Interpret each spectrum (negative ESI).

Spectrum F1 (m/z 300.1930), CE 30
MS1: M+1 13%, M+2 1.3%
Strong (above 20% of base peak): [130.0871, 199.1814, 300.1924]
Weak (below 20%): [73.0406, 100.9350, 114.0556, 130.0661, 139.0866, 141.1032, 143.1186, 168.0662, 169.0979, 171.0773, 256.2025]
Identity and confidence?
Likely formula C14H27N3O4 ([M-H]-, ion C14H26N3O4-). Retention 6.3 min.
Peak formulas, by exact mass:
  300.1924: precursor
  256.2025: C13H26N3O2- loss of CO2
  199.1814: C11H23N2O-
  171.0773: C7H11N2O3-
  169.0979: C8H13N2O2-
  143.1186: C7H15N2O-
  130.0871: C6H12NO2-
  130.0661: C9H8N-
  114.0556: C5H8NO2-
  73.0406: C2H5N2O-

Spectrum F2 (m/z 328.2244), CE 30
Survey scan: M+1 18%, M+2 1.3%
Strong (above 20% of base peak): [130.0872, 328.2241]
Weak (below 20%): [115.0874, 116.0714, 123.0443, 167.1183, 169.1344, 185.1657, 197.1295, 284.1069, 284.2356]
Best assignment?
Likely formula C16H31N3O4 ([M-H]-, ion C16H30N3O4-). Retention 6.3 min.
Peak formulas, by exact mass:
  328.2241: precursor
  284.2356: C15H30N3O2- loss of CO2
  197.1295: C10H17N2O2-
  185.1657: C10H21N2O-
  169.1344: C9H17N2O-
  130.0872: C6H12NO2-
  116.0714: C5H10NO2-
  115.0874: C5H11N2O-
Ranked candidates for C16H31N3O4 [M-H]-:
  Val-Val-Ile, CCC(C)C(NC(=O)C(NC(=O)C(N)C(C)C)C(C)C)C(=O)O: 10%
  Val-Val-Leu, CC(C)CC(NC(=O)C(NC(=O)C(N)C(C)C)C(C)C)C(=O)O: 9%
  other: 81%

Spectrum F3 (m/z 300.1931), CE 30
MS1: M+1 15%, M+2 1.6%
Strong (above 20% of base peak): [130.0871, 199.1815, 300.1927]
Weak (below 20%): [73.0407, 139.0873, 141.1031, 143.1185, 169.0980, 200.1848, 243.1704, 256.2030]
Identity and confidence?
The ion is C14H26N3O4-. Retention 6.6 min.
Peak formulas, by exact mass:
  300.1927: precursor
  256.2030: C13H26N3O2- loss of CO2
  199.1815: C11H23N2O-
  169.0980: C8H13N2O2-
  141.1031: C7H13N2O-
  130.0871: C6H12NO2-
  73.0407: C2H5N2O-

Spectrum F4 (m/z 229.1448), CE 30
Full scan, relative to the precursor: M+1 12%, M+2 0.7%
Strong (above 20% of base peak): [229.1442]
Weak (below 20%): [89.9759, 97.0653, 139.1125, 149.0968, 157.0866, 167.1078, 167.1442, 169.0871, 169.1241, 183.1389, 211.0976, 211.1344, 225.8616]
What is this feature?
The ion is C12H21O4-. Retention 6.7 min.
Peak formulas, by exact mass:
  229.1442: precursor
  211.1344: C12H19O3- loss of H2O
  183.1389: C11H19O2- loss of CH2O2
  169.1241: C10H17O2- loss of C2H4O2
  169.0871: C9H13O3- loss of C3H8O
  167.1442: C11H19O- loss of CH2O3
  167.1078: C10H15O2- loss of C2H6O2
  157.0866: C8H13O3- loss of C4H8O
  149.0968: C10H13O- loss of C2H8O3
  139.1125: C9H15O- loss of C3H6O3
  97.0653: C6H9O-

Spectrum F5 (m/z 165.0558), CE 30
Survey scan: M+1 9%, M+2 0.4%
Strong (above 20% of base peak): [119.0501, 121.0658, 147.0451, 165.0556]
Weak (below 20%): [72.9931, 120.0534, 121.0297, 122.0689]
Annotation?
The ion is C9H9O3-. Retention 6.9 min.
Peak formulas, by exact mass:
  165.0556: precursor
  147.0451: C9H7O2- loss of H2O
  121.0658: C8H9O- loss of CO2
  121.0297: C7H5O2- loss of C2H4O
  119.0501: C8H7O- loss of CH2O2
  72.9931: C2HO3- loss of C7H8

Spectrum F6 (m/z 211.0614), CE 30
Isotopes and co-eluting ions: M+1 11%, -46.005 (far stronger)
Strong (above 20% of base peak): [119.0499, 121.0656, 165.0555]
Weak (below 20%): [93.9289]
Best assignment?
The ion is C10H11O5-. Class: Phenylpropanoic acids. Retention 6.9 min.
Peak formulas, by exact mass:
  165.0555: C9H9O3- loss of CH2O2
  121.0656: C8H9O- loss of C2H2O4
  119.0499: C8H7O- loss of C2H4O4

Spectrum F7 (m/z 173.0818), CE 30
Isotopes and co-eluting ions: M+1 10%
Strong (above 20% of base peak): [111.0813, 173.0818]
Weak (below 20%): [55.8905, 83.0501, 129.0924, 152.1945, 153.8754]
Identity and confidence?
The ion is C8H13O4-. Retention 7.0 min.
Peak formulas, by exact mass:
  173.0818: precursor
  129.0924: C7H13O2- loss of CO2
  111.0813: C7H11O- loss of CH2O3
  83.0501: C5H7O- loss of C3H6O3

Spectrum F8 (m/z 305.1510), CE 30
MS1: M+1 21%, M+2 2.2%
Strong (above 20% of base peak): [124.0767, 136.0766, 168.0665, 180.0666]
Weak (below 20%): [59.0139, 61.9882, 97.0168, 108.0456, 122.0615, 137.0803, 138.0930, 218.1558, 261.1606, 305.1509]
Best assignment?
The ion is C16H21N2O4-. Retention 7.3 min.
Peak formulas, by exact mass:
  305.1509: precursor
  261.1606: C15H21N2O2- loss of CO2
  180.0666: C9H10NO3-
  168.0665: C8H10NO3-
  136.0766: C8H10NO-
  124.0767: C7H10NO-
  108.0456: C6H6NO-
  59.0139: C2H3O2-

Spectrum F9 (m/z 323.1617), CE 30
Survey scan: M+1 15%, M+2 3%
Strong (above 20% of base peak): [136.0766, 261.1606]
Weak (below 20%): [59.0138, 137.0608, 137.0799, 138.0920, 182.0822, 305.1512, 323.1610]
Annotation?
Likely formula C16H24N2O5 ([M-H]-, ion C16H23N2O5-). Retention 7.5 min.
Peak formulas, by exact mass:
  323.1610: precursor
  261.1606: C15H21N2O2- loss of CH2O3
  137.0608: C8H9O2-
  136.0766: C8H10NO-

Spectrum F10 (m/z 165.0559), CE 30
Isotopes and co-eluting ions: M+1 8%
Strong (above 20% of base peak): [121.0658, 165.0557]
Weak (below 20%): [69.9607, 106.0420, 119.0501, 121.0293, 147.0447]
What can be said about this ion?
The ion is C9H9O3-. Retention 7.7 min.
Peak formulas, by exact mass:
  165.0557: precursor
  147.0447: C9H7O2- loss of H2O
  121.0658: C8H9O- loss of CO2
  121.0293: C7H5O2- loss of C2H4O
  119.0501: C8H7O- loss of CH2O2

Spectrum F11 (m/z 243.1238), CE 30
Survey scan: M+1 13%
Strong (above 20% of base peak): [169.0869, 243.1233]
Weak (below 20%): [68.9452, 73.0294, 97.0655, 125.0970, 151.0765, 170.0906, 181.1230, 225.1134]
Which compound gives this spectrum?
The ion is C12H19O5-. Retention 8.0 min.
Peak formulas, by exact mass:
  243.1233: precursor
  181.1230: C11H17O2- loss of CH2O3
  169.0869: C9H13O3- loss of C3H6O2
  125.0970: C8H13O-
  73.0294: C3H5O2-

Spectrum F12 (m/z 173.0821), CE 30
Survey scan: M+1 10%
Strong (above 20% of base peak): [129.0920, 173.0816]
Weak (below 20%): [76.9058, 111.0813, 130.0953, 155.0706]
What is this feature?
The ion is C8H13O4-. Retention 8.2 min.
Peak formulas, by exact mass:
  173.0816: precursor
  155.0706: C8H11O3- loss of H2O
  129.0920: C7H13O2- loss of CO2
  111.0813: C7H11O- loss of CH2O3

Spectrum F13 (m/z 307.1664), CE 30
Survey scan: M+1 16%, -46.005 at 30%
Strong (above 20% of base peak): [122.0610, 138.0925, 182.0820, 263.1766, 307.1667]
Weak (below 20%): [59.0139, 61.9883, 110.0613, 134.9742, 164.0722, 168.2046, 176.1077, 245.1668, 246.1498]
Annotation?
The ion is C16H23N2O4-. Retention 8.3 min.
Peak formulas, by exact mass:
  307.1667: precursor
  263.1766: C15H23N2O2- loss of CO2
  246.1498: C15H20NO2- loss of CH3NO2
  245.1668: C15H21N2O- loss of CH2O3
  182.0820: C9H12NO3-
  176.1077: C11H14NO-
  164.0722: C9H10NO2-
  138.0925: C8H12NO-
  122.0610: C7H8NO-
  110.0613: C6H8NO-
  59.0139: C2H3O2-

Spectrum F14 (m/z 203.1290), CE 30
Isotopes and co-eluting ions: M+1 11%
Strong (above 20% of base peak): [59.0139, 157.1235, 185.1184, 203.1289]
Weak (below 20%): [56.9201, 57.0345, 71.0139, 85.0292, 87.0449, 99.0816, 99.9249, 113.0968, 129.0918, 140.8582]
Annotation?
The ion is C10H19O4-. Retention 8.3 min.
Peak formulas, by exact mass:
  203.1289: precursor
  185.1184: C10H17O3- loss of H2O
  157.1235: C9H17O2- loss of CH2O2
  129.0918: C7H13O2- loss of C3H6O2
  113.0968: C7H13O- loss of C3H6O3
  99.0816: C6H11O-
  87.0449: C4H7O2-
  85.0292: C4H5O2-
  71.0139: C3H3O2-
  59.0139: C2H3O2-
  57.0345: C3H5O-

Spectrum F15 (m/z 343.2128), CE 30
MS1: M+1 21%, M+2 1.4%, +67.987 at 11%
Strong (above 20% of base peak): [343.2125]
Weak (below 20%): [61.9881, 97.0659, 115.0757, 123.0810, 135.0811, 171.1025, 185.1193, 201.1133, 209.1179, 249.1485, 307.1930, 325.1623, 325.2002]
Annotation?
The ion is C18H31O6-. Retention 8.4 min.
Peak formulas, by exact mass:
  343.2125: precursor
  249.1485: C15H21O3- loss of C3H10O3
  209.1179: C12H17O3-
  201.1133: C10H17O4-
  171.1025: C9H15O3-
  135.0811: C9H11O-
  123.0810: C8H11O-
  115.0757: C6H11O2-
  97.0659: C6H9O-

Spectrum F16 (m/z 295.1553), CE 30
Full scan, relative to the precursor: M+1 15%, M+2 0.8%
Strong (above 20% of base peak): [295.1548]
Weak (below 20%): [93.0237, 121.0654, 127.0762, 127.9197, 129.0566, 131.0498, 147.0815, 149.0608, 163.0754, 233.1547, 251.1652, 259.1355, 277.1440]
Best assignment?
Likely formula C16H24O5 ([M-H]-, ion C16H23O5-). Retention 8.4 min.
Peak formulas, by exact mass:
  295.1548: precursor
  277.1440: C16H21O4- loss of H2O
  251.1652: C15H23O3- loss of CO2
  233.1547: C15H21O2- loss of CH2O3
  163.0754: C10H11O2-
  149.0608: C9H9O2-
  147.0815: C10H11O-
  131.0498: C9H7O-
  129.0566: C6H9O3-
  127.0762: C7H11O2-
  121.0654: C8H9O-
Ranked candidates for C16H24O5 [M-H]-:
  O=C(O)CCCCC(O)CC(O)CCc1ccc(O)cc1 (in silico): 13%
  CC(O)CCCC(O)C(O)CC1OCc2c(O)cccc21: 5%
  other: 82%

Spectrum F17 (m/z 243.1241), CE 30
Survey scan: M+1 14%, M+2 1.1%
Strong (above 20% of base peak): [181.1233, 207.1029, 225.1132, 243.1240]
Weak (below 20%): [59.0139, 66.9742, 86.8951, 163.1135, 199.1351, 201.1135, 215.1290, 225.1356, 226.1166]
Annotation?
[M-H]- of C12H20O5. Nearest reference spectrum 4-Oxododecanedioic acid, O=C(O)CCCCCCCC(=O)CCC(=O)O; the fit is partial, so an isomer is as likely. Lipid shorthand: FA 12:2;O3. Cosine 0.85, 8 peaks. Retention 8.5 min.
Peak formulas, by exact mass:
  243.1240: precursor
  225.1132: C12H17O4- loss of H2O
  207.1029: C12H15O3- loss of 2 H2O
  201.1135: C10H17O4- loss of C2H2O
  181.1233: C11H17O2- loss of CH2O3
  163.1135: C11H15O- loss of CH4O4
  59.0139: C2H3O2-

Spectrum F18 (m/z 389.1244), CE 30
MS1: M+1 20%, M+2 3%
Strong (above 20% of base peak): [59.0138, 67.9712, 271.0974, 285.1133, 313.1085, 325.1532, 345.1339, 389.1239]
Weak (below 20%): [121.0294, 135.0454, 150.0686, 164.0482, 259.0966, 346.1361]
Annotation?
Likely formula C20H22O8 ([M-H]-, ion C20H21O8-). Retention 8.5 min.
Peak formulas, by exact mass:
  389.1239: precursor
  345.1339: C19H21O6- loss of CO2
  313.1085: C18H17O5- loss of C2H4O3
  285.1133: C17H17O4-
  271.0974: C16H15O4-
  259.0966: C15H15O4-
  164.0482: C9H8O3-•
  135.0454: C8H7O2-
  121.0294: C7H5O2-
  59.0138: C2H3O2-

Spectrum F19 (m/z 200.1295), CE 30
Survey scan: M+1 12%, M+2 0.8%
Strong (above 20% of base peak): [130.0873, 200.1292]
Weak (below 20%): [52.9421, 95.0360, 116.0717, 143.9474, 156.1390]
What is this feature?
Likely formula C10H19NO3 ([M-H]-, ion C10H18NO3-). Class: Carboxylic acids and derivatives. Retention 8.6 min.
Peak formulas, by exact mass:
  200.1292: precursor
  156.1390: C9H18NO- loss of CO2
  130.0873: C6H12NO2- loss of C4H6O
  116.0717: C5H10NO2- loss of C5H8O
Ranked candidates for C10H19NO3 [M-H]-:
  C4:0 N-Acyl Leucine, CCCC(=O)NC(CC(C)C)C(=O)O: 19%
  N-butyryl-isoleucine, CCCC(=O)NC(C(=O)O)C(C)CC: 3%
  other: 78%

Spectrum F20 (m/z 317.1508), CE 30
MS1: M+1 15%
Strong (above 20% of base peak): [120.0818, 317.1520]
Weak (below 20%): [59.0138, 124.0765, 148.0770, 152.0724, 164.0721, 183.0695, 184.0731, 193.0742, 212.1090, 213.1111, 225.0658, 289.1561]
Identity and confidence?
Tentative composition C17H21N2O4-. Retention 8.7 min.
Peak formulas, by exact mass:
  317.1520: precursor
  289.1561: C16H21N2O3- loss of CO
  212.1090: C14H14NO-
  193.0742: C10H11NO3-•
  184.0731: C9H12O4-•
  164.0721: C9H10NO2-
  152.0724: C8H10NO2-
  148.0770: C9H10NO-
  124.0765: C7H10NO-
  120.0818: C8H10N-
  59.0138: C2H3O2-

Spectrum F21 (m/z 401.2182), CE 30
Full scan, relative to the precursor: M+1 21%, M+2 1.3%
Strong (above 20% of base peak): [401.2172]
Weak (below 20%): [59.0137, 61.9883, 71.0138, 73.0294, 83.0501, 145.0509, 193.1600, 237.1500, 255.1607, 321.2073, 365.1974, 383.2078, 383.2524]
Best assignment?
The ion is C20H33O8-. Retention 8.8 min.
Peak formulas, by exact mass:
  401.2172: precursor
  383.2078: C20H31O7- loss of H2O
  365.1974: C20H29O6- loss of 2 H2O
  321.2073: C19H29O4- loss of CH4O4
  255.1607: C14H23O4-
  237.1500: C14H21O3-
  193.1600: C13H21O-
  145.0509: C6H9O4-
  83.0501: C5H7O-
  73.0294: C3H5O2-
  71.0138: C3H3O2-
  59.0137: C2H3O2-

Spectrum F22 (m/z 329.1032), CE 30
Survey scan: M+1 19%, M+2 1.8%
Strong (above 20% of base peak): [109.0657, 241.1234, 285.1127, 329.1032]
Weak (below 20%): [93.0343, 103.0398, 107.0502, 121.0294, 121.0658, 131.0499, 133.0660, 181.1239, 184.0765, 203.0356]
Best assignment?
Likely formula C18H18O6 ([M-H]-, ion C18H17O6-). Retention 9.0 min.
Peak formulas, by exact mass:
  329.1032: precursor
  285.1127: C17H17O4- loss of CO2
  241.1234: C16H17O2- loss of C2O4
  203.0356: C11H7O4-
  133.0660: C9H9O-
  131.0499: C9H7O-
  121.0658: C8H9O-
  121.0294: C7H5O2-
  109.0657: C7H9O-
  107.0502: C7H7O-
  103.0398: C4H7O3-
  93.0343: C6H5O-
Ranked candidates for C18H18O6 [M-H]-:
  O=C(O)C(Cc1cccc(O)c1)C(Cc1cccc(O)c1)C(=O)O (in silico): 12%
  other: 88%

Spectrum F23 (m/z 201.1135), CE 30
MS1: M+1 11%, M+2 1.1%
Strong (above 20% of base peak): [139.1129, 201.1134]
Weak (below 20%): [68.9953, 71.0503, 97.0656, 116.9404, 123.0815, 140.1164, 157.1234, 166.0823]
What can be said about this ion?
The ion is C10H17O4-. May be an in-source fragment. Retention 9.2 min.
Peak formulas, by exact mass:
  201.1134: precursor
  157.1234: C9H17O2- loss of CO2
  139.1129: C9H15O- loss of CH2O3
  97.0656: C6H9O-
  71.0503: C4H7O-

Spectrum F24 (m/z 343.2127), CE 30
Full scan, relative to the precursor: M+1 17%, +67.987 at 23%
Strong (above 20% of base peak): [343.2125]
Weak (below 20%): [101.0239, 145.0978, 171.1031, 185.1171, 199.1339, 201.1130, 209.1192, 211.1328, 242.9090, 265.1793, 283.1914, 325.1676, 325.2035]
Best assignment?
The ion is C18H31O6-. Retention 9.4 min.
Peak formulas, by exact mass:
  343.2125: precursor
  325.2035: C18H29O5- loss of H2O
  283.1914: C16H27O4- loss of C2H4O2
  209.1192: C12H17O3-
  201.1130: C10H17O4-
  199.1339: C11H19O3-
  171.1031: C9H15O3-
  101.0239: C4H5O3-

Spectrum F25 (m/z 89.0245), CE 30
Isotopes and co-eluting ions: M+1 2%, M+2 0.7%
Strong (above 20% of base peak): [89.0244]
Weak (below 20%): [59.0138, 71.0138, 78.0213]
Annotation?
Likely formula C3H6O3 ([M-H]-, ion C3H5O3-). Retention 9.7 min.
Peak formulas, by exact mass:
  89.0244: precursor
  71.0138: C3H3O2- loss of H2O
  59.0138: C2H3O2- loss of CH2O
Ranked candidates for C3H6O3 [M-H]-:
  2-(hydroxymethyl)oxiran-2-ol, OCC1(O)CO1: 28%
  Glyceraldehyde, O=CC(O)CO: 16%
  3-(hydroxymethyl)oxiran-2-ol, OCC1OC1O: 14%
  other: 42%

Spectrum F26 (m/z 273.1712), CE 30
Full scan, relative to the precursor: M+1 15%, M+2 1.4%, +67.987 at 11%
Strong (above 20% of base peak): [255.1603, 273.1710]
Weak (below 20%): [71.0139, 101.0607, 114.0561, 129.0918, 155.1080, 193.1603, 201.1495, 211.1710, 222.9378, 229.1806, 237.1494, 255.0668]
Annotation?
Likely formula C14H26O5 ([M-H]-, ion C14H25O5-). Retention 9.8 min.
Peak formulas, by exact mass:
  273.1710: precursor
  255.1603: C14H23O4- loss of H2O
  237.1494: C14H21O3- loss of 2 H2O
  229.1806: C13H25O3- loss of CO2
  211.1710: C13H23O2- loss of CH2O3
  201.1495: C11H21O3- loss of C3H4O2
  193.1603: C13H21O- loss of CH4O4
  155.1080: C9H15O2-
  129.0918: C7H13O2-
  101.0607: C5H9O2-
  71.0139: C3H3O2-
Ranked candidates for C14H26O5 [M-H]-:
  7-hydroxytetradecanedioic acid, O=C(O)CCCCCCC(O)CCCCCC(=O)O: 31%
  5-hydroxytetradecanedioic acid, O=C(O)CCCCCCCCC(O)CCCC(=O)O: 16%
  O=C(O)CCCCCCCC(O)CCCCC(=O)O (in silico): 5%
  CCCCCC(O)C1CC(O)C(CCCC(=O)O)O1: 4%
  other: 44%

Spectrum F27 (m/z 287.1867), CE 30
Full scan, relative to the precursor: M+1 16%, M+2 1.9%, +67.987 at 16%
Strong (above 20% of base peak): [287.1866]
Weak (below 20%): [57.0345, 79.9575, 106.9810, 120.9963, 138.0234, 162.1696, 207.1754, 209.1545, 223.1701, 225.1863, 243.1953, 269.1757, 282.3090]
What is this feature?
Likely formula C15H28O5 ([M-H]-, ion C15H27O5-). Retention 9.9 min.
Peak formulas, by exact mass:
  287.1866: precursor
  269.1757: C15H25O4- loss of H2O
  243.1953: C14H27O3- loss of CO2
  225.1863: C14H25O2- loss of CH2O3
  223.1701: C14H23O2- loss of CH2O2 + H2O
  209.1545: C13H21O2- loss of C2H6O3
  207.1754: C14H23O- loss of CH4O4
  57.0345: C3H5O-
Ranked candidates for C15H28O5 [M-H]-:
  2-hydroxypentadecanedioic acid, O=C(O)CCCCCCCCCCCCC(O)C(=O)O: 17%
  6-Hydroxypentadecanedioic acid, O=C(O)CCCCCCCCC(O)CCCCC(=O)O: 15%
  7-hydroxypentadecanedioic acid, O=C(O)CCCCCCCC(O)CCCCCC(=O)O: 13%
  8-hydroxypentadecanedioic acid, O=C(O)CCCCCCC(O)CCCCCCC(=O)O: 5%
  other: 50%

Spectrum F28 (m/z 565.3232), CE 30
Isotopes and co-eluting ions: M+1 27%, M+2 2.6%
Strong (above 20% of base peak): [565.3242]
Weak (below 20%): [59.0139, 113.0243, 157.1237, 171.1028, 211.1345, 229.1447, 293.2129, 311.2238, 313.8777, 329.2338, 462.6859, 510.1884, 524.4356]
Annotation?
The ion is C27H49O12-. Retention 10.0 min.
Peak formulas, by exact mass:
  565.3242: precursor
  329.2338: C18H33O5-
  311.2238: C18H31O4-
  293.2129: C18H29O3-
  229.1447: C12H21O4-
  211.1345: C12H19O3-
  171.1028: C9H15O3-
  157.1237: C9H17O2-
  113.0243: C5H5O3-
  59.0139: C2H3O2-

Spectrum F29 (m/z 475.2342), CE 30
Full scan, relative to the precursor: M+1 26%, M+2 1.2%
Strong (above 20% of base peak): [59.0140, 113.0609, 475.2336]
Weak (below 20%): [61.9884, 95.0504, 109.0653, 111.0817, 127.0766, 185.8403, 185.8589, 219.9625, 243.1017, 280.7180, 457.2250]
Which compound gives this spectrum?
Likely formula C26H36O8 ([M-H]-, ion C26H35O8-). Retention 10.4 min.
Peak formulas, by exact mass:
  475.2336: precursor
  457.2250: C26H33O7- loss of H2O
  243.1017: C15H15O3-
  127.0766: C7H11O2-
  113.0609: C6H9O2-
  111.0817: C7H11O-
  109.0653: C7H9O-
  95.0504: C6H7O-
  59.0140: C2H3O2-

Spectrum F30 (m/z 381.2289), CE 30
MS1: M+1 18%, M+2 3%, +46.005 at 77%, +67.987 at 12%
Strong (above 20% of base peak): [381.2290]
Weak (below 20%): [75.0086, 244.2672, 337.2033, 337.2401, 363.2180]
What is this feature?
The ion is C21H33O6-. Retention 10.5 min.
Peak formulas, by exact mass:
  381.2290: precursor
  363.2180: C21H31O5- loss of H2O
  337.2401: C20H33O4- loss of CO2
  337.2033: C19H29O5- loss of C2H4O
  75.0086: C2H3O3-

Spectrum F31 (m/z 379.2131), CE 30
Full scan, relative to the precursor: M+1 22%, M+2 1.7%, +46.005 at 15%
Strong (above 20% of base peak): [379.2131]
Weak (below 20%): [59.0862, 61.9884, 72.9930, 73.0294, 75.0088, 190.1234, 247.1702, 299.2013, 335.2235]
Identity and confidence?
The ion is C21H31O6-. Retention 10.6 min.
Peak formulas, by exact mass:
  379.2131: precursor
  335.2235: C20H31O4- loss of CO2
  299.2013: C20H27O2- loss of CH4O4
  247.1702: C16H23O2-
  75.0088: C2H3O3-
  73.0294: C3H5O2-
  72.9930: C2HO3-
  59.0862: C4H11-
Ranked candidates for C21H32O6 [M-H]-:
  CC12CCC(O)CC1CCC1C2C(=O)CC2(C)C1CCC2(O)C(O)C(=O)O: 36%
  other: 64%

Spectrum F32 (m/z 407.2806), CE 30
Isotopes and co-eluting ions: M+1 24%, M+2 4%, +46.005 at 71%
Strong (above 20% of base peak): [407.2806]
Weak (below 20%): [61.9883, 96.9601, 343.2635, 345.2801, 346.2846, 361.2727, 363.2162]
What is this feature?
The ion is C24H39O5-. Retention 10.7 min.
Peak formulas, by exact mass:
  407.2806: precursor
  363.2162: C21H31O5- loss of C3H8
  345.2801: C23H37O2- loss of CH2O3
  343.2635: C23H35O2- loss of CH2O2 + H2O

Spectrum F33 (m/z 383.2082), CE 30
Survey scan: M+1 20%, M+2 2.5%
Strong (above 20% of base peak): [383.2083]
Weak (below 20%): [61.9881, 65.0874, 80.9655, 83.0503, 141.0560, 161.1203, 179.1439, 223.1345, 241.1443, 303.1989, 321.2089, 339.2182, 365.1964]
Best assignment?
The ion is C20H31O7-. Retention 10.7 min.
Peak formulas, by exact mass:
  383.2083: precursor
  365.1964: C20H29O6- loss of H2O
  339.2182: C19H31O5- loss of CO2
  241.1443: C13H21O4-
  223.1345: C13H19O3-
  179.1439: C12H19O-
  141.0560: C7H9O3-
  83.0503: C5H7O-

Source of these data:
Instrument: Thermo Scientific Q Exactive Plus
Accession: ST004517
